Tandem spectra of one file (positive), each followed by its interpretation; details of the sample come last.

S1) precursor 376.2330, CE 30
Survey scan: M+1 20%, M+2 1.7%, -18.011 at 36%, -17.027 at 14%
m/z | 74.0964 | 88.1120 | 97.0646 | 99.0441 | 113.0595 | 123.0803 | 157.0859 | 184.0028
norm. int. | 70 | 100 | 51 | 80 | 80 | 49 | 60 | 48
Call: Best ion formula, uncertain: C18H34NO7+. It comes off at 29.8 min.
Assigned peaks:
  m/z 157.0859 C8H13O3+
  m/z 123.0803 C8H11O+
  m/z 113.0595 C6H9O2+
  m/z 99.0441 C5H7O2+
  m/z 97.0646 C6H9O+
  m/z 88.1120 C5H14N+
  m/z 74.0964 C4H12N+

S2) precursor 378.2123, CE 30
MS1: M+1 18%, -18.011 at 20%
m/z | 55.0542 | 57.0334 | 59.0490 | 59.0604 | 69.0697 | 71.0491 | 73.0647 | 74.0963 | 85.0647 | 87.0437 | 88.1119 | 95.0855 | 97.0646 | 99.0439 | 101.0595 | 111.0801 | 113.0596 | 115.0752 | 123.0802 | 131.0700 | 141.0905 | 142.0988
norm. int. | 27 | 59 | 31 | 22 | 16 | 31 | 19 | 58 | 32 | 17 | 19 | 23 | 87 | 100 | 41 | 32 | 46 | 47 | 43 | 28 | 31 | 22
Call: Ion formula C17H32NO8+; adduct and structure open. It comes off at 30.0 min.
Assigned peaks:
  m/z 141.0905 C8H13O2+
  m/z 131.0700 C6H11O3+
  m/z 123.0802 C8H11O+
  m/z 115.0752 C6H11O2+
  m/z 113.0596 C6H9O2+
  m/z 111.0801 C7H11O+
  m/z 101.0595 C5H9O2+
  m/z 99.0439 C5H7O2+
  m/z 97.0646 C6H9O+
  m/z 95.0855 C7H11+
  m/z 87.0437 C4H7O2+
  m/z 85.0647 C5H9O+
  m/z 73.0647 C4H9O+
  m/z 71.0491 C4H7O+
  m/z 69.0697 C5H9+
  m/z 59.0490 C3H7O+
  m/z 57.0334 C3H5O+
  m/z 55.0542 C4H7+

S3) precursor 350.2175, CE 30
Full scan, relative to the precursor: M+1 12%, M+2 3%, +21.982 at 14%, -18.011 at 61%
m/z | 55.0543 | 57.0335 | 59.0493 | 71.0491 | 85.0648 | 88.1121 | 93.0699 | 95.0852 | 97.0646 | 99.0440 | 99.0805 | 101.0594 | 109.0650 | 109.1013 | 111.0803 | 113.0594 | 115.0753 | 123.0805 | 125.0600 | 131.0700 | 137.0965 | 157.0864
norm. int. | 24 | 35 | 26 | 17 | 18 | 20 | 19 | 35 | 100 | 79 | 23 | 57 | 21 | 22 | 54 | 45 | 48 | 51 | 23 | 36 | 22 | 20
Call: C16H32NO7+; most likely C16H28O7 as [M+NH4]+. No structure assigned. It comes off at 29.9 min.
Assigned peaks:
  m/z 157.0864 C8H13O3+ (loss of C8H19NO4)
  m/z 137.0965 C9H13O+
  m/z 131.0700 C6H11O3+
  m/z 125.0600 C7H9O2+
  m/z 123.0805 C8H11O+
  m/z 115.0753 C6H11O2+
  m/z 113.0594 C6H9O2+
  m/z 111.0803 C7H11O+
  m/z 109.1013 C8H13+
  m/z 109.0650 C7H9O+
  m/z 101.0594 C5H9O2+
  m/z 99.0805 C6H11O+
  m/z 99.0440 C5H7O2+
  m/z 97.0646 C6H9O+
  m/z 95.0852 C7H11+
  m/z 93.0699 C7H9+
  m/z 85.0648 C5H9O+
  m/z 71.0491 C4H7O+
  m/z 59.0493 C3H7O+
  m/z 57.0335 C3H5O+
  m/z 55.0543 C4H7+

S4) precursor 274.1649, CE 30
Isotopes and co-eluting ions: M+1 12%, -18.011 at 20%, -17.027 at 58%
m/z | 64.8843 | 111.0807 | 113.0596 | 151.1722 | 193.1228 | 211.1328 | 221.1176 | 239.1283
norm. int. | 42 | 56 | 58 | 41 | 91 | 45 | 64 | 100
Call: C13H24NO5+; most likely C13H20O5 as [M+NH4]+. No structure assigned. It comes off at 29.8 min.
Assigned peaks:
  m/z 239.1283 C13H19O4+ (loss of H2O + NH3)
  m/z 221.1176 C13H17O3+ (loss of 2 H2O + NH3)
  m/z 211.1328 C12H19O3+ (loss of CH5NO2)
  m/z 193.1228 C12H17O2+ (loss of CH7NO3)
  m/z 113.0596 C6H9O2+ (loss of C7H15NO3)
  m/z 111.0807 C7H11O+ (loss of C6H13NO4)

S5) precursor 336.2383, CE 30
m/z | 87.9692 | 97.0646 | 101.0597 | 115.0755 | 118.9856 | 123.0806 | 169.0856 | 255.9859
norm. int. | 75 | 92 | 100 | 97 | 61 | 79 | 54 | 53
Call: Ion formula C16H34NO6+; adduct and structure open. It comes off at 29.9 min.
Assigned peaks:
  m/z 169.0856 C9H13O3+ (loss of C7H21NO3)
  m/z 123.0806 C8H11O+
  m/z 115.0755 C6H11O2+
  m/z 101.0597 C5H9O2+
  m/z 97.0646 C6H9O+

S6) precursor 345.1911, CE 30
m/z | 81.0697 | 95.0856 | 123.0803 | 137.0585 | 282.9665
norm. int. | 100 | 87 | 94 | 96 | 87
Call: Ion formula C17H29O7+; adduct and structure open. Another ion of the same compound would help confirm this. It comes off at 29.9 min.
Assigned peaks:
  m/z 137.0585 C8H9O2+
  m/z 123.0803 C8H11O+
  m/z 95.0856 C7H11+
  m/z 81.0697 C6H9+

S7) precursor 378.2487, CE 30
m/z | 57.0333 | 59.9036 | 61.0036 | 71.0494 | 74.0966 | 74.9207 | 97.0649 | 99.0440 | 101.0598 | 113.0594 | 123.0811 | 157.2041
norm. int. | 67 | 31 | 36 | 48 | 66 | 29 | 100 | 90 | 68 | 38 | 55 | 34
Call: Ion formula C18H36NO7+; adduct and structure open. It comes off at 29.9 min.
Assigned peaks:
  m/z 123.0811 C8H11O+
  m/z 113.0594 C6H9O2+
  m/z 101.0598 C5H9O2+
  m/z 99.0440 C5H7O2+
  m/z 97.0649 C6H9O+
  m/z 74.0966 C4H12N+
  m/z 71.0494 C4H7O+
  m/z 57.0333 C3H5O+

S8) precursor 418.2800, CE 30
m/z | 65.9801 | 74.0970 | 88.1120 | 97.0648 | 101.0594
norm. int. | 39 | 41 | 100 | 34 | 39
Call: Ion formula C21H40NO7+; adduct and structure open. It comes off at 29.9 min.
Assigned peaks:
  m/z 101.0594 C5H9O2+
  m/z 97.0648 C6H9O+
  m/z 88.1120 C5H14N+
  m/z 74.0970 C4H12N+

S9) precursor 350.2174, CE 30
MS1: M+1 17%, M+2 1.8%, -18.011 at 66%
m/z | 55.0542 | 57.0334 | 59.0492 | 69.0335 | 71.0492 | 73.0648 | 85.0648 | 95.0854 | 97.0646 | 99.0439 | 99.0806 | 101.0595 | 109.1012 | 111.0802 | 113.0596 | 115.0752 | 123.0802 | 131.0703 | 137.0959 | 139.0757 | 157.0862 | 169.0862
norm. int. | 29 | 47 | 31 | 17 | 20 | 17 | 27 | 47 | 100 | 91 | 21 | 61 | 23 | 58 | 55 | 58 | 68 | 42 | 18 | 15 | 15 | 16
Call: Ion formula C16H32NO7+; adduct and structure open. It comes off at 30.0 min.
Assigned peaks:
  m/z 169.0862 C9H13O3+ (loss of C7H19NO4)
  m/z 157.0862 C8H13O3+ (loss of C8H19NO4)
  m/z 139.0757 C8H11O2+
  m/z 137.0959 C9H13O+
  m/z 131.0703 C6H11O3+
  m/z 123.0802 C8H11O+
  m/z 115.0752 C6H11O2+
  m/z 113.0596 C6H9O2+
  m/z 111.0802 C7H11O+
  m/z 109.1012 C8H13+
  m/z 101.0595 C5H9O2+
  m/z 99.0806 C6H11O+
  m/z 99.0439 C5H7O2+
  m/z 97.0646 C6H9O+
  m/z 95.0854 C7H11+
  m/z 85.0648 C5H9O+
  m/z 73.0648 C4H9O+
  m/z 71.0492 C4H7O+
  m/z 69.0335 C4H5O+
  m/z 59.0492 C3H7O+
  m/z 57.0334 C3H5O+
  m/z 55.0542 C4H7+

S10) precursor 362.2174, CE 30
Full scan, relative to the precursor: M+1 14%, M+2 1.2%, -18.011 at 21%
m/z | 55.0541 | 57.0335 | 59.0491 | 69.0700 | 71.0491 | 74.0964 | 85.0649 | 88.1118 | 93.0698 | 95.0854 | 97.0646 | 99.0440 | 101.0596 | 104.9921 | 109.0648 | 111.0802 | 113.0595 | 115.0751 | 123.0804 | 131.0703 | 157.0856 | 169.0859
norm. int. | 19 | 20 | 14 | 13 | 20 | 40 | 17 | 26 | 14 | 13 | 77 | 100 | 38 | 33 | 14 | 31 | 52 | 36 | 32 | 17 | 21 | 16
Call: Ion formula C17H32NO7+; adduct and structure open. It comes off at 29.7 min.
Assigned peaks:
  m/z 169.0859 C9H13O3+ (loss of C8H19NO4)
  m/z 157.0856 C8H13O3+
  m/z 131.0703 C6H11O3+
  m/z 123.0804 C8H11O+
  m/z 115.0751 C6H11O2+
  m/z 113.0595 C6H9O2+
  m/z 111.0802 C7H11O+
  m/z 109.0648 C7H9O+
  m/z 101.0596 C5H9O2+
  m/z 99.0440 C5H7O2+
  m/z 97.0646 C6H9O+
  m/z 95.0854 C7H11+
  m/z 93.0698 C7H9+
  m/z 85.0649 C5H9O+
  m/z 71.0491 C4H7O+
  m/z 69.0700 C5H9+
  m/z 59.0491 C3H7O+
  m/z 57.0335 C3H5O+
  m/z 55.0541 C4H7+

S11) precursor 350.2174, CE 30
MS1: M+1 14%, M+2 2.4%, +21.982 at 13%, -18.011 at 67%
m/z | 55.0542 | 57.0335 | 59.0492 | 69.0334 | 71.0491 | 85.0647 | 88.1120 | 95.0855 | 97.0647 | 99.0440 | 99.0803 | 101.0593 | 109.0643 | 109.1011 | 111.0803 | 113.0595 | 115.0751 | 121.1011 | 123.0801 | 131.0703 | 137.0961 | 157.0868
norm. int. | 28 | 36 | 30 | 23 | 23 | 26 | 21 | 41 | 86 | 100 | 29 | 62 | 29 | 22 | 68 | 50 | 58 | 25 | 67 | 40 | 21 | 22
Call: Ion formula C16H32NO7+; adduct and structure open. It comes off at 29.7 min.
Assigned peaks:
  m/z 137.0961 C9H13O+
  m/z 131.0703 C6H11O3+
  m/z 123.0801 C8H11O+
  m/z 121.1011 C9H13+
  m/z 115.0751 C6H11O2+
  m/z 113.0595 C6H9O2+
  m/z 111.0803 C7H11O+
  m/z 109.1011 C8H13+
  m/z 109.0643 C7H9O+
  m/z 101.0593 C5H9O2+
  m/z 99.0803 C6H11O+
  m/z 99.0440 C5H7O2+
  m/z 97.0647 C6H9O+
  m/z 95.0855 C7H11+
  m/z 85.0647 C5H9O+
  m/z 71.0491 C4H7O+
  m/z 69.0334 C4H5O+
  m/z 59.0492 C3H7O+
  m/z 57.0335 C3H5O+
  m/z 55.0542 C4H7+

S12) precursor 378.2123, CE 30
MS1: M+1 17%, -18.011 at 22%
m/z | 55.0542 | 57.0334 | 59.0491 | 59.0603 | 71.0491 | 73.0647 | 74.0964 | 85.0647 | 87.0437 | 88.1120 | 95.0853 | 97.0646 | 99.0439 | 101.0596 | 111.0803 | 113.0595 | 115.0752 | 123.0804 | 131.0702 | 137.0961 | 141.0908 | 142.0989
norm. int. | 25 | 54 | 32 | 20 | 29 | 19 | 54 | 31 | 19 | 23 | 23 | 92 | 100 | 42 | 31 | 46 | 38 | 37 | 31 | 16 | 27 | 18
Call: Ion formula C17H32NO8+; adduct and structure open. It comes off at 29.9 min.
Assigned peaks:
  m/z 141.0908 C8H13O2+
  m/z 137.0961 C9H13O+
  m/z 131.0702 C6H11O3+
  m/z 123.0804 C8H11O+
  m/z 115.0752 C6H11O2+
  m/z 113.0595 C6H9O2+
  m/z 111.0803 C7H11O+
  m/z 101.0596 C5H9O2+
  m/z 99.0439 C5H7O2+
  m/z 97.0646 C6H9O+
  m/z 95.0853 C7H11+
  m/z 87.0437 C4H7O2+
  m/z 85.0647 C5H9O+
  m/z 73.0647 C4H9O+
  m/z 71.0491 C4H7O+
  m/z 59.0491 C3H7O+
  m/z 57.0334 C3H5O+
  m/z 55.0542 C4H7+

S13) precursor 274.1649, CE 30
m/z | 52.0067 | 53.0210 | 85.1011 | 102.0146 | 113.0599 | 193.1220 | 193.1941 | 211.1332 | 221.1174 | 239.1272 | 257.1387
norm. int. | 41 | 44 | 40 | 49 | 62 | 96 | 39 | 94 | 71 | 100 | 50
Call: C13H24NO5+; most likely C13H20O5 as [M+NH4]+. No structure assigned. It comes off at 30.0 min.
Assigned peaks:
  m/z 257.1387 C13H21O5+ (loss of NH3)
  m/z 239.1272 C13H19O4+ (loss of H2O + NH3)
  m/z 221.1174 C13H17O3+ (loss of 2 H2O + NH3)
  m/z 211.1332 C12H19O3+ (loss of CH5NO2)
  m/z 193.1220 C12H17O2+ (loss of CH7NO3)
  m/z 113.0599 C6H9O2+ (loss of C7H15NO3)
  m/z 85.1011 C6H13+ (loss of C7H11NO5)

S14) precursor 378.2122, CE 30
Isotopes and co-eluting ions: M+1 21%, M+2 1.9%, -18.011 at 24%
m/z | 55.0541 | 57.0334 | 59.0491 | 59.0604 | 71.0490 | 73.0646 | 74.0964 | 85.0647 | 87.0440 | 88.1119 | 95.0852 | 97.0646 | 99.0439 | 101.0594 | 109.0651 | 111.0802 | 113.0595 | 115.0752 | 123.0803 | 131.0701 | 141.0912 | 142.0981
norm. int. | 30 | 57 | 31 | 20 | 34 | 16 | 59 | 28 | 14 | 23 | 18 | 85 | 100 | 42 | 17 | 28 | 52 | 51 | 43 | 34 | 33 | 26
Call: Ion formula C17H32NO8+; adduct and structure open. It comes off at 29.8 min.
Assigned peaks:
  m/z 141.0912 C8H13O2+
  m/z 131.0701 C6H11O3+
  m/z 123.0803 C8H11O+
  m/z 115.0752 C6H11O2+
  m/z 113.0595 C6H9O2+
  m/z 111.0802 C7H11O+
  m/z 109.0651 C7H9O+
  m/z 101.0594 C5H9O2+
  m/z 99.0439 C5H7O2+
  m/z 97.0646 C6H9O+
  m/z 95.0852 C7H11+
  m/z 87.0440 C4H7O2+
  m/z 85.0647 C5H9O+
  m/z 73.0646 C4H9O+
  m/z 71.0490 C4H7O+
  m/z 59.0491 C3H7O+
  m/z 57.0334 C3H5O+
  m/z 55.0541 C4H7+

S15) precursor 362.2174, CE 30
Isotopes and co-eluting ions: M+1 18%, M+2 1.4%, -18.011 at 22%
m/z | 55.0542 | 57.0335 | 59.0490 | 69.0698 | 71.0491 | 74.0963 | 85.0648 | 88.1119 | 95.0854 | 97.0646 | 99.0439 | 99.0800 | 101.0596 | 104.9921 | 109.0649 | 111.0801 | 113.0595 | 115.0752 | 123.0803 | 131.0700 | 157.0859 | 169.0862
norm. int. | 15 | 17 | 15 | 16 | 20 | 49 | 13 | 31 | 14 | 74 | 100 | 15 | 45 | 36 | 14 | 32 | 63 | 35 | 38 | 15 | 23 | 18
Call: Ion formula C17H32NO7+; adduct and structure open. It comes off at 29.9 min.
Assigned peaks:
  m/z 169.0862 C9H13O3+ (loss of C8H19NO4)
  m/z 157.0859 C8H13O3+
  m/z 131.0700 C6H11O3+
  m/z 123.0803 C8H11O+
  m/z 115.0752 C6H11O2+
  m/z 113.0595 C6H9O2+
  m/z 111.0801 C7H11O+
  m/z 109.0649 C7H9O+
  m/z 101.0596 C5H9O2+
  m/z 99.0800 C6H11O+
  m/z 99.0439 C5H7O2+
  m/z 97.0646 C6H9O+
  m/z 95.0854 C7H11+
  m/z 85.0648 C5H9O+
  m/z 71.0491 C4H7O+
  m/z 69.0698 C5H9+
  m/z 59.0490 C3H7O+
  m/z 57.0335 C3H5O+
  m/z 55.0542 C4H7+

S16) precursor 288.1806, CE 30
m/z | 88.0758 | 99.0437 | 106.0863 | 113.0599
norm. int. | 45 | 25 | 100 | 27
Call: Ion formula C14H26NO5+; adduct and structure open. It comes off at 30.0 min.
Assigned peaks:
  m/z 113.0599 C6H9O2+ (loss of C8H17NO3)
  m/z 106.0863 C4H12NO2+ (loss of C10H14O3)
  m/z 99.0437 C5H7O2+ (loss of C9H19NO3)
  m/z 88.0758 C4H10NO+

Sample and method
Instrument: Thermo Orbitrap ID-X Tribrid
This injection: run type: pooled QC; method: positive mode lipidomics, C18; chromatography: Reversed phase; Thermo Accucore Vanquish C18+ UHPLC (100 x 2.1mm, 1.5um); material: Worms
Project: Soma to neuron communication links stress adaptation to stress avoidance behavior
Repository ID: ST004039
